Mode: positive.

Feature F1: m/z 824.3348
{(149.0597, 12) <C9H9O2+>, (167.0703, 9) <C9H11O3+>, (177.0552, 12) <C10H9O3+>, (181.0499, 25) <C9H9O4+>, (181.0860, 17) <C10H13O3+>, (191.0704, 47) <C11H11O3+>, (193.0853, 5) <C11H13O3+>, (209.0809, 100) <C11H13O4+>, (235.0969, 6) <C13H15O4+>, (263.0916, 16) <C14H15O5+>, (357.1345, 5) <C20H21O6+>, (385.1287, 11) <C21H21O7+>, (417.1559, 18) <C22H25O8+>}
Interpretation: C39H54NO18+; most likely C39H50O18 as [M+NH4]+. No structure assigned. Estimated probability 0.98. RT 301 s.
Candidates for C39H50O18 [M+NH4]+, with the chance of each: COc1cc(C2OCC3C(c4cc(OC)c(OC(CO)C(O)c5cc(OC)c(OC6OC(CO)C(O)C(O)C6O)c(OC)c5)c(OC)c4)OCC23)cc(OC)c1O, p=0.09; COc1cc(C(O)C(CO)Oc2c(OC)cc(C3OCC4C(c5cc(OC)c(OC6OC(CO)C(O)C(O)C6O)c(OC)c5)OCC34)cc2OC)cc(OC)c1O, p=0.07; something else, p=0.84

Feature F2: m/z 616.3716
{(86.0970, 13) <C5H12N+>, (114.1276, 22) <C7H16N+>, (115.1317, 5), (183.1489, 15) <C10H19N2O+>, (199.1806, 6) <C11H23N2O+>, (211.1440, 32) <C11H19N2O2+>, (227.1761, 6) <C12H23N2O2+>, (248.1280, 5) <C14H18NO3+>, (249.1233, 14) <C13H17N2O3+>, (324.2289, 14) <C17H30N3O3+>, (361.2127, 12) <C20H29N2O4+>, (362.2065, 23) <C19H28N3O4+>, (390.2025, 17) <C20H28N3O5+>, (406.4241, 5), (475.2896, 12) <C25H39N4O5+>, (503.2865, 58) <C26H39N4O6+>, (571.3509, 8) <C31H47N4O6+>, (616.3698, 100) <precursor>}
Interpretation: C32H50N5O7+; most likely C32H49N5O7 as [M+H]+. No structure assigned. Estimated probability 0.96. RT 302 s.

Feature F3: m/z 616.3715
{(86.0970, 20) <C5H12N+>, (183.1494, 4) <C10H19N2O+>, (199.1801, 7) <C11H23N2O+>, (211.1434, 10) <C11H19N2O2+>, (220.0969, 5) <C12H14NO3+>, (227.1751, 6) <C12H23N2O2+>, (249.1233, 29) <C13H17N2O3+>, (322.2124, 10) <C17H28N3O3+>, (324.2282, 4) <C17H30N3O3+>, (362.2072, 55) <C19H28N3O4+>, (390.2022, 25) <C20H28N3O5+>, (475.2908, 21) <C25H39N4O5+>, (503.2863, 100) <C26H39N4O6+>, (571.3481, 5) <C31H47N4O6+>, (588.3760, 6) <C31H50N5O6+>, (616.3701, 58) <precursor>}
Interpretation: C32H50N5O7+; most likely C32H49N5O7 as [M+H]+. No structure assigned. Likely class: Carboxylic acids and derivatives. Estimated probability 0.98. RT 303 s.

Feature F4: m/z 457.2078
{(85.0289, 6) <C4H5O2+>, (127.0391, 10) <C6H7O3+>, (133.1012, 8) <C10H13+>, (137.0961, 9) <C9H13O+>, (145.0497, 4) <C6H9O4+>, (149.1325, 4) <C11H17+>, (151.1117, 28) <C10H15O+>, (165.1273, 12) <C11H17O+>, (191.1430, 10) <C13H19O+>, (193.1587, 6) <C13H21O+>, (209.1535, 100) <C13H21O2+>}
Interpretation: The ion is C22H33O10+. Estimated probability 0.99. RT 303 s.

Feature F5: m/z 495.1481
{(193.0865, 4) <C11H13O3+>, (215.0677, 57) <C11H12NaO3+>, (227.0525, 7) <C8H12NaO6+>, (247.0940, 50) <C12H16NaO4+>, (271.0423, 17) <C9H12NaO8+>, (409.1483, 13) <C18H26NaO9+>, (433.1472, 3) <C20H26NaO9+>, (451.1573, 53) <C20H28NaO10+>, (463.1238, 5) <C20H24NaO11+>, (495.1469, 100) <precursor>}
Interpretation: C21H28NaO12+; most likely C21H28O12 as [M+Na]+. No structure assigned. Estimated probability 0.94. RT 303 s.

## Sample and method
Source: Notocactus
Instrument: Orbitrap Fusion
Run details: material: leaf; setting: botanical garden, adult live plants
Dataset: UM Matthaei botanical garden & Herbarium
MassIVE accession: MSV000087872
